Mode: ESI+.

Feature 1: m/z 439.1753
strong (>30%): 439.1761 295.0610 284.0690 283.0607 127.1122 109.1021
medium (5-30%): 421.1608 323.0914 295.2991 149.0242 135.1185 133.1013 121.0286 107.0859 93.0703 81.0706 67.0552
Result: Ion C25H27O7+, likely [M+H]+ of C25H26O7; structure open. Observed at 3.8 min.
Peak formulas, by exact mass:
  439.1761 C25H27O7+ precursor
  295.0610 C17H11O5+
  284.0690 C16H12O5+•
  283.0607 C16H11O5+
  149.0242 C8H5O3+
  127.1122 C8H15O+
  121.0286 C7H5O2+
  109.1021 C8H13+
  107.0859 C8H11+
  93.0703 C7H9+
  81.0706 C6H9+
  67.0552 C5H7+

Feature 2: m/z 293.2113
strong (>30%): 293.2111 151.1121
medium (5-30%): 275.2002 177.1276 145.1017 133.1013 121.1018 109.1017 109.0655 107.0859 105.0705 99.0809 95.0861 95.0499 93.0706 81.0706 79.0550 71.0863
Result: Composition C18H29O3+; not identified further. Observed at 3.8 min.
Peak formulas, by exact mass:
  293.2111 C18H29O3+ precursor
  177.1276 C12H17O+
  151.1121 C10H15O+
  145.1017 C11H13+
  109.1017 C8H13+
  109.0655 C7H9O+
  107.0859 C8H11+
  105.0705 C8H9+
  99.0809 C6H11O+
  95.0861 C7H11+
  95.0499 C6H7O+
  93.0706 C7H9+
  81.0706 C6H9+
  79.0550 C6H7+
  71.0863 C5H11+

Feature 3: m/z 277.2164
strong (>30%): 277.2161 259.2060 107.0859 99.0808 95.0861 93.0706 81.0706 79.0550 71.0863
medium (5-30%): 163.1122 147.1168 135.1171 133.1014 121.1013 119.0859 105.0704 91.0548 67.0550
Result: Composition C18H29O2+; not identified further. Observed at 3.9 min.
Peak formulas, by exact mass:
  277.2161 C18H29O2+ precursor
  259.2060 C18H27O+
  163.1122 C11H15O+
  147.1168 C11H15+
  135.1171 C10H15+
  119.0859 C9H11+
  107.0859 C8H11+
  105.0704 C8H9+
  99.0808 C6H11O+
  95.0861 C7H11+
  93.0706 C7H9+
  91.0548 C7H7+
  81.0706 C6H9+
  79.0550 C6H7+
  71.0863 C5H11+
  67.0550 C5H7+

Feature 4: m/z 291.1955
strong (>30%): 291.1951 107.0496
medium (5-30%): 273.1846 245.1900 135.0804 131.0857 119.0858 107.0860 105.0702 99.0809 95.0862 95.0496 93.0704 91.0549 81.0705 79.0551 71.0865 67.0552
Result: Composition C18H27O3+; not identified further. Observed at 3.9 min.
Peak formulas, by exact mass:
  291.1951 C18H27O3+ precursor
  135.0804 C9H11O+
  131.0857 C10H11+
  119.0858 C9H11+
  107.0860 C8H11+
  107.0496 C7H7O+
  105.0702 C8H9+
  99.0809 C6H11O+
  95.0862 C7H11+
  95.0496 C6H7O+
  93.0704 C7H9+
  91.0549 C7H7+
  81.0705 C6H9+
  79.0551 C6H7+
  71.0865 C5H11+
  67.0552 C5H7+

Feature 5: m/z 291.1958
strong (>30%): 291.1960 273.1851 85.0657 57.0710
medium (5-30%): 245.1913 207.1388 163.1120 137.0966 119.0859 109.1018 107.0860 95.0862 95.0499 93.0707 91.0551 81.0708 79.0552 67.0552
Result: Composition C18H27O3+; not identified further. Observed at 3.9 min.
Peak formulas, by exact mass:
  291.1960 C18H27O3+ precursor
  245.1913 C17H25O+
  207.1388 C13H19O2+
  163.1120 C11H15O+
  137.0966 C9H13O+
  119.0859 C9H11+
  109.1018 C8H13+
  107.0860 C8H11+
  95.0862 C7H11+
  95.0499 C6H7O+
  93.0707 C7H9+
  91.0551 C7H7+
  85.0657 C5H9O+
  81.0708 C6H9+
  79.0552 C6H7+
  67.0552 C5H7+
  57.0710 C4H9+

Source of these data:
Organism: Ficus racemosa
Acquired on: Q Exactive
Study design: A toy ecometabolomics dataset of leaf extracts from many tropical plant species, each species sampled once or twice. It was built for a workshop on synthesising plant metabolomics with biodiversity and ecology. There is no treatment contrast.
Extract: ethyl acetate (100%)
Material: leaves
Method: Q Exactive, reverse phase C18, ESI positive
Study: sdiv ecometabolomics toydataset
